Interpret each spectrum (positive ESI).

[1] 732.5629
strong (>30%): 552.4980 [C34H66NO4+] 570.5114 [C34H68NO5+] 571.5158
medium (5-30%): 245.2275 [C18H29+] 262.2578 272.2589 [C16H34NO2+] 280.2649 [C18H34NO+] 298.2766 [C18H36NO2+] 534.4907 [C34H64NO3+] 553.5036 570.4457 572.5190 732.5698 [C40H78NO10+ (precursor)]
weak (<5%): 281.2699
Call: C40H78NO10+; most likely C40H77NO10 as [M+H]+. No structure assigned. Estimated probability 0.97. Eluted at 11.2 min.

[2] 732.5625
strong (>30%): 552.4998 [C34H66NO4+] 570.5098 [C34H68NO5+]
medium (5-30%): 262.2559 272.2577 [C16H34NO2+] 280.2637 [C18H34NO+] 298.2740 [C18H36NO2+] 534.4904 [C34H64NO3+] 553.5034 571.5142 572.5198 732.5732
weak (<5%): 250.2601 263.2587 516.4766
Call: C40H78NO10+; most likely C40H77NO10 as [M+H]+. No structure assigned. Class: Sphingolipids. Estimated probability 0.96. Eluted at 11.2 min.

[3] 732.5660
strong (>30%): 552.4993 [C34H66NO4+] 570.5099 [C34H68NO5+] 571.5159
medium (5-30%): 250.1594 [C18H20N+] 262.2497 263.2618 280.2615 281.2642 298.2747 [C18H36NO2+] 534.4852 553.5050
weak (<5%): 272.2616 534.5236 [C35H68NO2+] 732.5625 [C40H78NO10+ (precursor)]
Call: C40H78NO10+; most likely C40H77NO10 as [M+H]+. No structure assigned. Estimated probability 0.94. Eluted at 11.3 min.

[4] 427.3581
strong (>30%): 427.3567 [C29H47O2+ (precursor)]
medium (5-30%): 83.0862 [C6H11+] 109.1016 [C8H13+]
weak (<5%): 95.0858 [C7H11+] 97.1014 [C7H13+] 127.1102 143.0845 211.1360 307.2440 326.2688 329.2445 393.3689 409.3454 [C29H45O+ (H2O lost)] 411.3652
Call: Ion formula C29H47O2+; adduct and structure open. Class: Steroids and steroid derivatives. Estimated probability 0.97. Eluted at 11.4 min.
Ranked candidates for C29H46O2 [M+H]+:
0.18 CC(C)C(=O)CCC(C)C1CCC2(C)C3=C(CCC12C)C1(C)CCC(=O)C(C)C1CC3
0.08 CC(CC=CC(C)(C)O)C1CCC2C3C=CC45OCC3(CCC12C)C4CCCC5(C)C
0.04 CCC(C)=C(C)CCC(C)C1CCC2C3C(=O)C=C4CC(O)CCC4(C)C3CCC12C
0.70 other

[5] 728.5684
strong (>30%): 276.2709 [C19H34N+] 548.5035 [C35H66NO3+] 599.5013 [C39H67O4+] 710.5551 [C41H76NO8+ (H2O lost)] 711.5643 [C41H77NO8+•]
medium (5-30%): 272.2591 [C16H34NO2+] 277.2727 294.2764 368.3170 [C22H42NO3+] 530.4908 549.5022 [C39H65O+] 600.5081 601.5042 712.5630
Call: [M+H]+ of HexCer 35:2;O3, C41H77NO9. Estimated probability 0.94. Eluted at 12.0 min.

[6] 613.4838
strong (>30%): 613.4841 [C39H65O5+ (precursor)]
medium (5-30%): 261.2235 [C18H29O+] 333.2434 [C21H33O3+] 335.2595 [C21H35O3+] 337.2727 [C21H37O3+] 595.4714 [C39H63O4+ (H2O lost)] 596.4799 [C39H64O4+•]
weak (<5%): 93.0688 121.1003 135.1185 149.1333 [C11H17+] 173.1319 259.2064 [C18H27O+] 336.2654
Call: C39H65O5+; most likely C39H64O5 as [M+H]+. No structure assigned. Estimated probability 0.95. Eluted at 12.1 min.

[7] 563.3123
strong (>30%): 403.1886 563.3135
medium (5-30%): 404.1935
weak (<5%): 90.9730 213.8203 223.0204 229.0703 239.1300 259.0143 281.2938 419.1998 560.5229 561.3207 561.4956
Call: No annotation. Eluted at 12.3 min.

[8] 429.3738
strong (>30%): 429.3742 [C29H49O2+ (precursor)]
medium (5-30%): 90.9762 149.0970 [C10H13O+] 163.1132 [C11H15O+] 165.0908 [C10H13O2+] 205.1228 [C13H17O2+] 219.1346
weak (<5%): 136.0956 164.0841 [C10H12O2+•] 166.0893 191.1055 373.3180 411.3733 412.3627
Call: Ion formula C29H49O2+; adduct and structure open. Estimated probability 0.99. Eluted at 13.4 min.

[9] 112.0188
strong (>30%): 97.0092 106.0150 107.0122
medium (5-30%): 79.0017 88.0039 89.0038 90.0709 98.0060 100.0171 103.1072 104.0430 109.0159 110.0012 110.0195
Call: Unassigned. Eluted at 13.6 min.

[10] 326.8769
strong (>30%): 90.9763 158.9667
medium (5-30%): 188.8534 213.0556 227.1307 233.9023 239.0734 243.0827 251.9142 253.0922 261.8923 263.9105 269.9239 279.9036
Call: Unassigned. Eluted at 14.1 min.

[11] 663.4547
strong (>30%): 439.2057 [C26H32O4P+] 495.2689 [C30H40O4P+] 551.3301 [C34H48O4P+] 607.3940 [C38H56O4P+ (C4H8 lost)] 663.4521 [C42H64O4P+ (precursor)]
medium (5-30%): 251.0446 327.0792 [C18H16O4P+] 383.1407 [C22H24O4P+] 440.2069 496.2723 552.3282 553.3394 608.3957
weak (<5%): 384.1444
Call: Neutral formula C42H63O4P ([M+H]+); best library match Tris(2,4-di-tert-butylphenyl)phosphate, SMILES CC(C)(C)c1ccc(OP(=O)(Oc2ccc(C(C)(C)C)cc2C(C)(C)C)Oc2ccc(C(C)(C)C)cc2C(C)(C)C)c(C(C)(C)C)c1. Eluted at 14.3 min.

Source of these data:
Sample origin: Citrus sinensis
Acquired on: maXis 4G
Preparation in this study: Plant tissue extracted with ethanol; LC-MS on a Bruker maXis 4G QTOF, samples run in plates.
Strain: Hamlin
Hlb disease rating: 1
Material: Roots
Genotype: rootstock: Swingle
Data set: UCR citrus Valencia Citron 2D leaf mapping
